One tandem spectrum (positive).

Spectrum(Title=1, ChargeState="1+", PrecursorMz=522.3545, peaks=[(86.097, 4, "C5H12N+"), (104.107, 57, "C5H14NO+"), (184.073, 100, "C5H15NO4P+"), (252.268, 3), (253.271, 5), (254.275, 3), (256.263, 2), (257.266, 1), (258.109, 2), (264.268, 28, "C18H34N+"), (265.271, 55), (266.275, 30), (282.279, 4), (283.282, 8), (284.285, 5), (339.289, 2), (492.503, 2), (504.344, 11, "C26H51NO6P+ (loss of H2O)"), (504.506, 6), (522.355, 36, "precursor")])
Interpretation: Lipid: LPC 18:1 (C26H52NO7P, [M+H]+). Eluted at 10.6 min. CE 25.

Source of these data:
Organism: Homo sapiens
Instrument: ABI Sciex 6600 TripleTOF
Material: Cultured cells
Strain: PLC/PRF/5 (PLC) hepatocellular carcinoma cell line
Genotype: wild type
This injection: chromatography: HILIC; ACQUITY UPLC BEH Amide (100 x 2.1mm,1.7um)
Data set: A Mammalian Conserved Circular RNA CircLARP2 Regulates Hepatocellular Carcinoma Metastasis and Lipid Metabolism (Part 1)
Repository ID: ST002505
